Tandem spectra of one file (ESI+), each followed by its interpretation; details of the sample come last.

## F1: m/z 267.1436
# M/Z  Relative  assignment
87.0447  12  C4H7O2+
89.0602  35  C4H9O2+
103.0394  41  C4H7O3+
103.0757  55  C5H11O2+
117.0549  100  C5H9O3+
124.0756  7
133.0859  22
138.0915  7
147.1017  20  C7H15O3+
161.0962  9
203.1045  8
221.1321  8
222.1127  13
235.1084  12
249.1236  28
249.1595  11
250.1065  11
252.1468  15
Annotation: Likely formula C11H22O7 ([M+H]+, ion C11H23O7+). Estimated probability 0.95. Retention time: 209 s.

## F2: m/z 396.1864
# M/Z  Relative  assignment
100.0761  25  C5H10NO+
102.0919  6  C5H12NO+
117.0549  62  C5H9O3+
128.0708  42  C6H10NO2+
148.1124  11  C10H14N+
172.0973  6  C8H14NO3+
174.1127  15  C8H16NO3+
190.1075  59  C8H16NO4+
218.1023  75  C9H16NO5+
218.1390  9  C10H20NO4+
234.1334  64  C10H20NO5+
262.1285  62  C11H20NO6+
306.1547  6  C13H24NO7+
350.1809  100  C15H28NO8+
361.1290  10
378.1594  6
379.1407  10
396.1879  87  precursor
Annotation: The ion is C16H30NO10+. Estimated probability 0.99. Retention time: 192 s.

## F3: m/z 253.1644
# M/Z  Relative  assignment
89.0603  73  C4H9O2+
103.0757  100  C5H11O2+
133.0860  34
147.1016  16  C7H15O3+
177.1127  4
209.1388  2
221.0936  2
221.1279  2
235.0529  2
235.1087  2
235.1463  6
236.1273  2
Annotation: The ion is C11H25O6+. Class: Organooxygen compounds. Estimated probability 1.00. Retention time: 198 s.

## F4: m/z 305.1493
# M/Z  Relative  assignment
139.0744  2
245.1285  43  C14H17N2O2+
255.1128  6  C15H15N2O2+
258.0998  3
273.1233  100  C15H17N2O3+
287.1031  5
287.1400  8  C16H19N2O3+
305.1503  84  precursor
Annotation: Likely formula C16H20N2O4 ([M+H]+, ion C16H21N2O4+). Estimated probability 0.94. Retention time: 194 s.
Chance of each structure for C16H20N2O4 [M+H]+: Tomaymycin, CC=C1CC2C(OC)Nc3cc(O)c(OC)cc3C(=O)N2C1: 0.39; none of these: 0.61

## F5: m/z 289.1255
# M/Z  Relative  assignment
151.0727  32  C7H12NaO2+
163.0726  42
165.0883  77  C8H14NaO2+
177.0882  5
181.0832  5  C8H14NaO3+
195.0988  64  C9H16NaO3+
207.0988  2
225.1093  10  C10H18NaO4+
227.1249  5  C10H20NaO4+
231.1202  9  C9H20NaO5+
239.1248  5
257.1330  4
271.1074  2
289.1256  100  precursor
Annotation: Likely formula C11H22O7 ([M+Na]+, ion C11H22NaO7+). Another ion of the same compound would help confirm this. Estimated probability 0.92. Retention time: 208 s.

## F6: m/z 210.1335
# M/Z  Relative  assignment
103.0757  7  C5H11O2+
117.0548  100  C5H9O3+
117.0912  14  C6H13O2+
121.0862  2
133.0860  4
150.0910  2
164.1063  2
178.0858  2
192.1014  4
193.1070  6  C8H17O5+
193.1434  6
Annotation: The ion is C8H20NO5+. Estimated probability 0.99. Retention time: 201 s.

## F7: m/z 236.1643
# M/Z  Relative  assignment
84.0813  2
91.0547  70  C7H7+
101.0601  61  C5H9O2+
136.1120  2
144.1019  17  C7H14NO2+
148.0620  3
176.1065  2
190.1220  2
204.1020  2
218.0796  2
218.1169  4
218.1537  2
236.1645  100  precursor
Annotation: The ion is C14H22NO2+. Estimated probability 0.99. Retention time: 200 s.
Chance of each structure: benzyl-(4-methoxy-4-oxobutyl)-dimethylazanium, COC(=O)CCC[N+](C)(C)Cc1ccccc1 as [M]+: 0.24; 5-(1-phenylpropan-2-ylamino)pentanoic acid, CC(Cc1ccccc1)NCCCCC(=O)O as [M+H]+: 0.05; none of these: 0.71

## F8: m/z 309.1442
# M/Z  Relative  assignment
122.0716  5
123.0795  11
124.0761  6  C7H10NO+
138.0914  13  C8H12NO+
153.0550  6  C8H9O3+
245.1322  9
246.1121  9  C14H16NO3+
259.1080  5  C14H15N2O3+
263.1388  7  C14H19N2O3+
264.1215  7
265.1547  8  C14H21N2O3+
273.1222  6
277.1186  12  C14H17N2O4+
291.0967  7
291.1335  44  C15H19N2O4+
291.1703  6
292.1193  9
309.1437  100  precursor
Annotation: The ion is C15H21N2O5+. Estimated probability 0.98. Retention time: 193 s.

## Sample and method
Source given for the study: environmental samples
Mass spectrometer: Q Exactive
Preparation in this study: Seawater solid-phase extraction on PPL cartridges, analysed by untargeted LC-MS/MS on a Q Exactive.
Extract: PPL solid-phase extraction
Material: coastal sea water DOM
Title: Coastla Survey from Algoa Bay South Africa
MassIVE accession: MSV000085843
